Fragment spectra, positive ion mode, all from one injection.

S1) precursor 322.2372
1. m/z = 111.0802; i = 275; ion = C7H11O+
2. m/z = 139.0752; i = 999; ion = C8H11O2+
3. m/z = 140.0786; i = 69
4. m/z = 151.1480; i = 75; ion = C11H19+
5. m/z = 177.1272; i = 138; ion = C12H17O+
6. m/z = 195.1377; i = 950; ion = C12H19O2+
7. m/z = 196.1411; i = 99
8. m/z = 241.1432; i = 85
9. m/z = 304.2267; i = 243; ion = C19H30NO2+
10. m/z = 305.2299; i = 45
11. m/z = 322.2372; i = 356; ion = C19H32NO3+ (precursor)
Ion C19H32NO3+, likely [M+H]+ of C19H31NO3; structure open. RT = 954 s

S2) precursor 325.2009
1. m/z = 115.0388; i = 43; ion = C5H7O3+
2. m/z = 167.1065; i = 343; ion = C10H15O2+
3. m/z = 199.1327; i = 68; ion = C11H19O3+
4. m/z = 209.1170; i = 150; ion = C12H17O3+
5. m/z = 237.1118; i = 154; ion = C13H17O4+
6. m/z = 265.1794; i = 999; ion = C16H25O3+
7. m/z = 266.1829; i = 126
8. m/z = 293.1744; i = 400; ion = C17H25O4+
9. m/z = 294.1776; i = 56
Ion C18H29O5+, likely [M+H]+ of C18H28O5; structure open. RT = 956 s

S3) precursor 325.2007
1. m/z = 115.0388; i = 43; ion = C5H7O3+
2. m/z = 167.1066; i = 340; ion = C10H15O2+
3. m/z = 199.1328; i = 67; ion = C11H19O3+
4. m/z = 209.1171; i = 150; ion = C12H17O3+
5. m/z = 237.1120; i = 149; ion = C13H17O4+
6. m/z = 265.1795; i = 999; ion = C16H25O3+
7. m/z = 266.1830; i = 123
8. m/z = 293.1745; i = 396; ion = C17H25O4+
9. m/z = 294.1779; i = 55
Ion C18H29O5+, likely [M+H]+ of C18H28O5; structure open. RT = 957 s

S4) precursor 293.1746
1. m/z = 99.0801; i = 43; ion = C6H11O+
2. m/z = 121.1009; i = 42; ion = C9H13+
3. m/z = 139.1116; i = 138; ion = C9H15O+
4. m/z = 167.1064; i = 742; ion = C10H15O2+
5. m/z = 168.1098; i = 47
6. m/z = 181.0493; i = 44; ion = C9H9O4+
7. m/z = 209.1169; i = 309; ion = C12H17O3+
8. m/z = 237.1118; i = 104; ion = C13H17O4+
9. m/z = 265.1793; i = 999; ion = C16H25O3+
10. m/z = 266.1827; i = 108
11. m/z = 293.1744; i = 101; ion = C17H25O4+ (precursor)
Ion formula C17H25O4+; adduct and structure open. RT = 957 s

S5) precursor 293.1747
1. m/z = 121.1010; i = 42; ion = C9H13+
2. m/z = 139.1117; i = 148; ion = C9H15O+
3. m/z = 167.1066; i = 625; ion = C10H15O2+
4. m/z = 181.0493; i = 48; ion = C9H9O4+
5. m/z = 209.1171; i = 278; ion = C12H17O3+
6. m/z = 237.1118; i = 106; ion = C13H17O4+
7. m/z = 265.1796; i = 999; ion = C16H25O3+
8. m/z = 293.1751; i = 136; ion = C17H25O4+ (precursor)
Ion formula C17H25O4+; adduct and structure open. RT = 959 s

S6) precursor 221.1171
1. m/z = 57.0696; i = 31; ion = C4H9+
2. m/z = 85.0281; i = 150; ion = C4H5O2+
3. m/z = 119.0854; i = 26; ion = C9H11+
4. m/z = 133.1011; i = 97; ion = C10H13+
5. m/z = 137.0596; i = 180; ion = C8H9O2+
6. m/z = 147.1167; i = 57; ion = C11H15+
7. m/z = 151.1117; i = 44; ion = C10H15O+
8. m/z = 161.0960; i = 118; ion = C11H13O+
9. m/z = 161.1323; i = 31
10. m/z = 165.0545; i = 319; ion = C9H9O3+
11. m/z = 175.1116; i = 359; ion = C12H15O+
12. m/z = 193.1221; i = 176; ion = C12H17O2+
13. m/z = 203.1064; i = 73; ion = C13H15O2+
14. m/z = 221.1168; i = 999; ion = C13H17O3+ (precursor)
Ion formula C13H17O3+; adduct and structure open. RT = 961 s

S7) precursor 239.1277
1. m/z = 137.0596; i = 102; ion = C8H9O2+
2. m/z = 165.0545; i = 274; ion = C9H9O3+
3. m/z = 179.1066; i = 41; ion = C11H15O2+
4. m/z = 183.1014; i = 175; ion = C10H15O3+
5. m/z = 193.1222; i = 317; ion = C12H17O2+
6. m/z = 207.1377; i = 103
7. m/z = 221.1170; i = 999; ion = C13H17O3+
8. m/z = 239.1261; i = 193; ion = C13H19O4+ (precursor)
Ion formula C13H19O4+; adduct and structure open. RT = 963 s

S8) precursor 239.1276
1. m/z = 97.0645; i = 43; ion = C6H9O+
2. m/z = 133.1011; i = 41; ion = C10H13+
3. m/z = 137.0596; i = 118; ion = C8H9O2+
4. m/z = 165.0545; i = 272; ion = C9H9O3+
5. m/z = 175.1117; i = 42; ion = C12H15O+
6. m/z = 179.1064; i = 50; ion = C11H15O2+
7. m/z = 179.1426; i = 47
8. m/z = 183.1015; i = 428; ion = C10H15O3+
9. m/z = 193.1221; i = 329; ion = C12H17O2+
10. m/z = 207.1378; i = 245
11. m/z = 221.1169; i = 999; ion = C13H17O3+
12. m/z = 239.1248; i = 198; ion = C13H19O4+ (precursor)
Ion formula C13H19O4+; adduct and structure open. RT = 964 s

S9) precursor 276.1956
1. m/z = 164.0704; i = 333; ion = C9H10NO2+
2. m/z = 220.1328; i = 839; ion = C13H18NO2+
3. m/z = 276.1952; i = 999; ion = C17H26NO2+ (precursor)
Ion formula C17H26NO2+; adduct and structure open. RT = 967 s

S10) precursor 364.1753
1. m/z = 95.0488; i = 58; ion = C6H7O+
2. m/z = 109.0646; i = 332; ion = C7H9O+
3. m/z = 137.0596; i = 120; ion = C8H9O2+
4. m/z = 139.0752; i = 55; ion = C8H11O2+
5. m/z = 152.0704; i = 63; ion = C8H10NO2+
6. m/z = 168.0654; i = 414; ion = C8H10NO3+
7. m/z = 182.0811; i = 99; ion = C9H12NO3+
8. m/z = 183.0888; i = 53; ion = C9H13NO3+•
9. m/z = 184.0968; i = 60; ion = C9H14NO3+
10. m/z = 196.0965; i = 51; ion = C10H14NO3+
11. m/z = 208.0967; i = 62; ion = C11H14NO3+
12. m/z = 210.1120; i = 72; ion = C11H16NO3+
13. m/z = 320.1488; i = 161; ion = C17H22NO5+
14. m/z = 364.1753; i = 999; ion = C19H26NO6+ (precursor)
Ion C19H26NO6+, likely [M+H]+ of C19H25NO6; structure open. RT = 968 s

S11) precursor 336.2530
1. m/z = 100.1120; i = 79; ion = C6H14N+
2. m/z = 107.0852; i = 78; ion = C8H11+
3. m/z = 111.0802; i = 112; ion = C7H11O+
4. m/z = 121.1011; i = 117; ion = C9H13+
5. m/z = 135.1168; i = 109; ion = C10H15+
6. m/z = 149.1324; i = 999; ion = C11H17+
7. m/z = 161.1323; i = 64; ion = C12H17+
8. m/z = 209.1170; i = 274; ion = C12H17O3+
9. m/z = 273.2206; i = 83; ion = C19H29O+
10. m/z = 285.2210; i = 97
11. m/z = 300.2315; i = 76; ion = C20H30NO+
12. m/z = 303.2319; i = 96
13. m/z = 318.2431; i = 130; ion = C20H32NO2+
14. m/z = 336.2527; i = 483; ion = C20H34NO3+ (precursor)
Ion formula C20H34NO3+; adduct and structure open. RT = 968 s

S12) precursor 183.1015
1. m/z = 95.0852; i = 9; ion = C7H11+
2. m/z = 99.0438; i = 11; ion = C5H7O2+
3. m/z = 155.1066; i = 129; ion = C9H15O2+
4. m/z = 157.0494; i = 11
5. m/z = 167.0701; i = 218; ion = C9H11O3+
6. m/z = 183.1013; i = 999; ion = C10H15O3+ (precursor)
Ion formula C10H15O3+; adduct and structure open. RT = 970 s

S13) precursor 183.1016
1. m/z = 95.0853; i = 9; ion = C7H11+
2. m/z = 97.0646; i = 10; ion = C6H9O+
3. m/z = 99.0438; i = 10; ion = C5H7O2+
4. m/z = 155.1066; i = 130; ion = C9H15O2+
5. m/z = 157.0495; i = 11
6. m/z = 167.0702; i = 221; ion = C9H11O3+
7. m/z = 183.1014; i = 999; ion = C10H15O3+ (precursor)
Ion C10H15O3+, likely [M+H]+ of C10H14O3; structure open. RT = 971 s

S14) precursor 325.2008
1. m/z = 57.0702; i = 94; ion = C4H9+
2. m/z = 127.0752; i = 208; ion = C7H11O2+
3. m/z = 191.1065; i = 97; ion = C12H15O2+
4. m/z = 201.0909; i = 61
5. m/z = 209.1170; i = 96; ion = C12H17O3+
6. m/z = 219.1014; i = 78
7. m/z = 223.1325; i = 120; ion = C13H19O3+
8. m/z = 233.1531; i = 69; ion = C15H21O2+
9. m/z = 247.1691; i = 163; ion = C16H23O2+
10. m/z = 249.1847; i = 62; ion = C16H25O2+
11. m/z = 257.1533; i = 94; ion = C17H21O2+
12. m/z = 265.1793; i = 63; ion = C16H25O3+
13. m/z = 275.1639; i = 999; ion = C17H23O3+
14. m/z = 293.1745; i = 125; ion = C17H25O4+
Ion formula C18H29O5+; adduct and structure open. RT = 971 s

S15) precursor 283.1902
1. m/z = 57.0702; i = 82; ion = C4H9+
2. m/z = 141.0545; i = 79; ion = C7H9O3+
3. m/z = 151.1116; i = 41; ion = C10H15O+
4. m/z = 153.0909; i = 47; ion = C9H13O2+
5. m/z = 167.1066; i = 48; ion = C10H15O2+
6. m/z = 181.1221; i = 110; ion = C11H17O2+
7. m/z = 199.0963; i = 56; ion = C10H15O4+
8. m/z = 209.1169; i = 90; ion = C12H17O3+
9. m/z = 237.1846; i = 999; ion = C15H25O2+
10. m/z = 238.1880; i = 45
11. m/z = 265.1795; i = 198; ion = C16H25O3+
Ion C16H27O4+, likely [M+H]+ of C16H26O4; structure open. RT = 973 s

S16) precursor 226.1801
1. m/z = 114.0547; i = 313; ion = C5H8NO2+
2. m/z = 169.1096; i = 70
3. m/z = 170.1173; i = 999; ion = C9H16NO2+
4. m/z = 226.1797; i = 542; ion = C13H24NO2+ (precursor)
Ion C13H24NO2+, likely [M+H]+ of C13H23NO2; structure open. RT = 975 s

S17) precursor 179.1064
1. m/z = 69.0332; i = 65; ion = C4H5O+
2. m/z = 81.0696; i = 68; ion = C6H9+
3. m/z = 95.0852; i = 48; ion = C7H11+
4. m/z = 107.0853; i = 47; ion = C8H11+
5. m/z = 109.0646; i = 112; ion = C7H9O+
6. m/z = 109.1009; i = 92; ion = C8H13+
7. m/z = 119.0852; i = 85; ion = C9H11+
8. m/z = 123.0803; i = 48; ion = C8H11O+
9. m/z = 123.1167; i = 216; ion = C9H15+
10. m/z = 133.1011; i = 133; ion = C10H13+
11. m/z = 137.0960; i = 421; ion = C9H13O+
12. m/z = 151.1117; i = 999; ion = C10H15O+
13. m/z = 161.0959; i = 104; ion = C11H13O+
14. m/z = 179.1063; i = 745; ion = C11H15O2+ (precursor)
Ion formula C11H15O2+; adduct and structure open. RT = 978 s

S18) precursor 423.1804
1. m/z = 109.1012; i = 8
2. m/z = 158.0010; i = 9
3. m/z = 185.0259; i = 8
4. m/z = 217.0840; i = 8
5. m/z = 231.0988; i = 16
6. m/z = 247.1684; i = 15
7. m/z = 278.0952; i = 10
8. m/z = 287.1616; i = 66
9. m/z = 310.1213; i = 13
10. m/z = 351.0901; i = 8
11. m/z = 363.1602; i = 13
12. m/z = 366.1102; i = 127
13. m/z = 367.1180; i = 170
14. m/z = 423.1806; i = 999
No annotation. RT = 979 s

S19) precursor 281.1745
1. m/z = 83.0488; i = 999; ion = C5H7O+
2. m/z = 95.0853; i = 179; ion = C7H11+
3. m/z = 107.0852; i = 200; ion = C8H11+
4. m/z = 109.0645; i = 253; ion = C7H9O+
5. m/z = 109.1009; i = 215; ion = C8H13+
6. m/z = 133.1010; i = 180; ion = C10H13+
7. m/z = 151.0387; i = 260; ion = C8H7O3+
8. m/z = 165.0908; i = 196; ion = C10H13O2+
9. m/z = 165.1272; i = 502; ion = C11H17O+
10. m/z = 179.1064; i = 555; ion = C11H15O2+
11. m/z = 207.1011; i = 367; ion = C12H15O3+
12. m/z = 235.1689; i = 964; ion = C15H23O2+
13. m/z = 263.1633; i = 222; ion = C16H23O3+
14. m/z = 281.1740; i = 555; ion = C16H25O4+ (precursor)
Ion C16H25O4+, likely [M+H]+ of C16H24O4; structure open. RT = 981 s

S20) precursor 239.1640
1. m/z = 81.0695; i = 136; ion = C6H9+
2. m/z = 97.0644; i = 999; ion = C6H9O+
3. m/z = 99.0801; i = 179; ion = C6H11O+
4. m/z = 109.0645; i = 381; ion = C7H9O+
5. m/z = 123.0802; i = 149; ion = C8H11O+
6. m/z = 137.0595; i = 191; ion = C8H9O2+
7. m/z = 137.0958; i = 130; ion = C9H13O+
8. m/z = 141.0908; i = 536; ion = C8H13O2+
9. m/z = 161.1322; i = 112; ion = C12H17+
10. m/z = 179.1427; i = 375; ion = C12H19O+
11. m/z = 183.1012; i = 578; ion = C10H15O3+
12. m/z = 189.1270; i = 189; ion = C13H17O+
13. m/z = 207.1375; i = 779; ion = C13H19O2+
14. m/z = 239.1626; i = 210; ion = C14H23O3+ (precursor)
Ion formula C14H23O3+; adduct and structure open. RT = 982 s

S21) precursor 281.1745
1. m/z = 83.0488; i = 999; ion = C5H7O+
2. m/z = 95.0852; i = 202; ion = C7H11+
3. m/z = 107.0853; i = 220; ion = C8H11+
4. m/z = 109.0644; i = 230; ion = C7H9O+
5. m/z = 109.1009; i = 226; ion = C8H13+
6. m/z = 133.1011; i = 185; ion = C10H13+
7. m/z = 151.0388; i = 313; ion = C8H7O3+
8. m/z = 165.0910; i = 202; ion = C10H13O2+
9. m/z = 165.1272; i = 509; ion = C11H17O+
10. m/z = 179.1064; i = 550; ion = C11H15O2+
11. m/z = 207.1013; i = 377; ion = C12H15O3+
12. m/z = 235.1689; i = 905; ion = C15H23O2+
13. m/z = 263.1631; i = 206; ion = C16H23O3+
14. m/z = 281.1741; i = 449; ion = C16H25O4+ (precursor)
Ion C16H25O4+, likely [M+H]+ of C16H24O4; structure open. RT = 982 s

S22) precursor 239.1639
1. m/z = 81.0696; i = 133; ion = C6H9+
2. m/z = 97.0645; i = 999; ion = C6H9O+
3. m/z = 99.0801; i = 183; ion = C6H11O+
4. m/z = 109.0645; i = 400; ion = C7H9O+
5. m/z = 123.0803; i = 150; ion = C8H11O+
6. m/z = 137.0596; i = 190; ion = C8H9O2+
7. m/z = 137.0960; i = 128; ion = C9H13O+
8. m/z = 141.0909; i = 510; ion = C8H13O2+
9. m/z = 161.1324; i = 114; ion = C12H17+
10. m/z = 179.1429; i = 368; ion = C12H19O+
11. m/z = 183.1014; i = 654; ion = C10H15O3+
12. m/z = 189.1272; i = 189; ion = C13H17O+
13. m/z = 207.1377; i = 809; ion = C13H19O2+
14. m/z = 239.1626; i = 205; ion = C14H23O3+ (precursor)
Ion formula C14H23O3+; adduct and structure open. RT = 983 s

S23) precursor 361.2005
1. m/z = 109.1009; i = 49; ion = C8H13+
2. m/z = 149.0596; i = 55; ion = C9H9O2+
3. m/z = 163.0750; i = 43; ion = C10H11O2+
4. m/z = 191.0701; i = 131; ion = C11H11O3+
5. m/z = 219.0650; i = 95; ion = C12H11O4+
6. m/z = 231.1013; i = 253; ion = C14H15O3+
7. m/z = 255.1013; i = 45
8. m/z = 273.1119; i = 799; ion = C16H17O4+
9. m/z = 287.1639; i = 297; ion = C18H23O3+
10. m/z = 311.1640; i = 40; ion = C20H23O3+
11. m/z = 329.1744; i = 999; ion = C20H25O4+
12. m/z = 361.1997; i = 294; ion = C21H29O5+ (precursor)
Ion formula C21H29O5+; adduct and structure open. RT = 984 s

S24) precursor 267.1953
1. m/z = 83.0852; i = 179; ion = C6H11+
2. m/z = 97.1009; i = 311; ion = C7H13+
3. m/z = 101.0230; i = 626; ion = C4H5O3+
4. m/z = 119.0853; i = 255; ion = C9H11+
5. m/z = 133.1010; i = 310; ion = C10H13+
6. m/z = 137.0960; i = 167; ion = C9H13O+
7. m/z = 151.1116; i = 343; ion = C10H15O+
8. m/z = 155.0701; i = 280; ion = C8H11O3+
9. m/z = 161.0959; i = 175
10. m/z = 179.1065; i = 964; ion = C11H15O2+
11. m/z = 193.1221; i = 696; ion = C12H17O2+
12. m/z = 197.1170; i = 490; ion = C11H17O3+
13. m/z = 211.1327; i = 663; ion = C12H19O3+
14. m/z = 267.1951; i = 999; ion = C16H27O3+ (precursor)
Ion formula C16H27O3+; adduct and structure open. RT = 987 s

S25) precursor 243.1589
1. m/z = 95.0851; i = 48; ion = C7H11+
2. m/z = 109.0645; i = 72; ion = C7H9O+
3. m/z = 109.1008; i = 195; ion = C8H13+
4. m/z = 119.0852; i = 41; ion = C9H11+
5. m/z = 123.1165; i = 213; ion = C9H15+
6. m/z = 133.1008; i = 60; ion = C10H13+
7. m/z = 137.0958; i = 126; ion = C9H13O+
8. m/z = 151.1115; i = 897; ion = C10H15O+
9. m/z = 161.0955; i = 53; ion = C11H13O+
10. m/z = 169.1220; i = 99; ion = C10H17O2+
11. m/z = 179.1063; i = 999; ion = C11H15O2+
12. m/z = 183.1375; i = 141; ion = C11H19O2+
13. m/z = 187.0516; i = 287
14. m/z = 207.1374; i = 224; ion = C13H19O2+
Ion C13H23O4+, likely [M+H]+ of C13H22O4; structure open. RT = 988 s.
Ranked candidates for C13H22O4 [M+H]+: dimethyl undec-3-enedioate, COC(=O)CC=CCCCCCCC(=O)OC (0.10) | something else (0.90)

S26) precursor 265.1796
1. m/z = 57.0697; i = 223; ion = C4H9+
2. m/z = 58.0730; i = 10
3. m/z = 135.0441; i = 74; ion = C8H7O2+
4. m/z = 163.1118; i = 40; ion = C11H15O+
5. m/z = 189.1640; i = 12; ion = C14H21+
6. m/z = 191.1067; i = 131; ion = C12H15O2+
7. m/z = 192.1102; i = 10
8. m/z = 209.1172; i = 234; ion = C12H17O3+
9. m/z = 210.1203; i = 19
10. m/z = 219.1743; i = 152; ion = C15H23O+
11. m/z = 220.1776; i = 16
12. m/z = 247.1690; i = 13; ion = C16H23O2+
13. m/z = 265.1796; i = 999; ion = C16H25O3+ (precursor)
Ion formula C16H25O3+; adduct and structure open. RT = 989 s

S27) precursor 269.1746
1. m/z = 109.1009; i = 155; ion = C8H13+
2. m/z = 135.0803; i = 91; ion = C9H11O+
3. m/z = 137.0960; i = 93; ion = C9H13O+
4. m/z = 139.0752; i = 137; ion = C8H11O2+
5. m/z = 149.1324; i = 128; ion = C11H17+
6. m/z = 151.1480; i = 174; ion = C11H19+
7. m/z = 167.1429; i = 104; ion = C11H19O+
8. m/z = 175.1479; i = 52; ion = C13H19+
9. m/z = 191.1430; i = 116; ion = C13H19O+
10. m/z = 193.1586; i = 101; ion = C13H21O+
11. m/z = 195.1377; i = 999; ion = C12H19O2+
12. m/z = 196.1411; i = 46
Ion C15H25O4+, likely [M+H]+ of C15H24O4; structure open. RT = 992 s

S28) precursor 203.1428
1. m/z = 79.0539; i = 22; ion = C6H7+
2. m/z = 81.0695; i = 121; ion = C6H9+
3. m/z = 83.0488; i = 88; ion = C5H7O+
4. m/z = 121.1009; i = 62; ion = C9H13+
5. m/z = 135.0802; i = 19; ion = C9H11O+
6. m/z = 145.1009; i = 20; ion = C11H13+
7. m/z = 147.0803; i = 83; ion = C10H11O+
8. m/z = 157.1010; i = 16; ion = C12H13+
9. m/z = 161.0959; i = 172; ion = C11H13O+
10. m/z = 170.1088; i = 22; ion = C13H14+•
11. m/z = 175.1115; i = 24; ion = C12H15O+
12. m/z = 185.1322; i = 43; ion = C14H17+
13. m/z = 188.1192; i = 22; ion = C13H16O+•
14. m/z = 203.1426; i = 999; ion = C14H19O+ (precursor)
Ion formula C14H19O+; adduct and structure open. RT = 993 s

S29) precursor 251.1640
1. m/z = 57.0696; i = 105; ion = C4H9+
2. m/z = 139.0389; i = 124; ion = C7H7O3+
3. m/z = 195.1014; i = 999; ion = C11H15O3+
4. m/z = 196.1047; i = 55
5. m/z = 251.1638; i = 623; ion = C15H23O3+ (precursor)
Ion formula C15H23O3+; adduct and structure open. Class: Benzene and substituted derivatives. RT = 997 s

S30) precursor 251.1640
1. m/z = 57.0696; i = 106; ion = C4H9+
2. m/z = 139.0389; i = 130; ion = C7H7O3+
3. m/z = 195.1013; i = 999; ion = C11H15O3+
4. m/z = 196.1048; i = 66
5. m/z = 251.1638; i = 579; ion = C15H23O3+ (precursor)
Ion formula C15H23O3+; adduct and structure open. Class: Benzene and substituted derivatives. RT = 998 s

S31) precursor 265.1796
1. m/z = 57.0703; i = 75; ion = C4H9+
2. m/z = 135.0439; i = 40; ion = C8H7O2+
3. m/z = 145.1010; i = 59; ion = C11H13+
4. m/z = 149.0959; i = 34; ion = C10H13O+
5. m/z = 161.1322; i = 30; ion = C12H17+
6. m/z = 163.1116; i = 45; ion = C11H15O+
7. m/z = 173.0959; i = 35
8. m/z = 177.1272; i = 33; ion = C12H17O+
9. m/z = 191.1064; i = 144; ion = C12H15O2+
10. m/z = 201.1636; i = 71; ion = C15H21+
11. m/z = 209.1169; i = 78; ion = C12H17O3+
12. m/z = 219.1739; i = 32; ion = C15H23O+
13. m/z = 247.1688; i = 30; ion = C16H23O2+
14. m/z = 265.1793; i = 999; ion = C16H25O3+ (precursor)
Ion C16H25O3+, likely [M+H]+ of C16H24O3; structure open. RT = 999 s

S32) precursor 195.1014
1. m/z = 57.0696; i = 166; ion = C4H9+
2. m/z = 95.0488; i = 47; ion = C6H7O+
3. m/z = 121.0282; i = 22; ion = C7H5O2+
4. m/z = 139.0387; i = 516; ion = C7H7O3+
5. m/z = 177.0907; i = 102; ion = C11H13O2+
6. m/z = 195.1013; i = 999; ion = C11H15O3+ (precursor)
Ion formula C11H15O3+; adduct and structure open. Class: Benzene and substituted derivatives. RT = 1000 s

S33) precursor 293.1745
1. m/z = 179.1066; i = 135; ion = C11H15O2+
2. m/z = 191.1066; i = 101; ion = C12H15O2+
3. m/z = 193.1221; i = 295; ion = C12H17O2+
4. m/z = 219.1014; i = 98; ion = C13H15O3+
5. m/z = 219.1742; i = 122; ion = C15H23O+
6. m/z = 229.1583; i = 41; ion = C16H21O+
7. m/z = 247.1690; i = 999; ion = C16H23O2+
8. m/z = 248.1724; i = 129
9. m/z = 257.1534; i = 107; ion = C17H21O2+
10. m/z = 275.1638; i = 580; ion = C17H23O3+
11. m/z = 276.1674; i = 79
12. m/z = 293.1742; i = 129; ion = C17H25O4+ (precursor)
Ion C17H25O4+, likely [M+H]+ of C17H24O4; structure open. RT = 1002 s

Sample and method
Sample origin: Ostreopsis
Mass spectrometer: LTQ Orbitrap Elite
Preparation in this study: Culture supernatant extracted by solid phase extraction on PPL at pH 2 or pH 8, eluted with methanol; LC-MS/MS on LTQ Orbitrap Elite, HCD 25 fragmentation in some runs.
Material: culture supernatant
Extract: PPL solid phase extraction at pH 2
Dataset: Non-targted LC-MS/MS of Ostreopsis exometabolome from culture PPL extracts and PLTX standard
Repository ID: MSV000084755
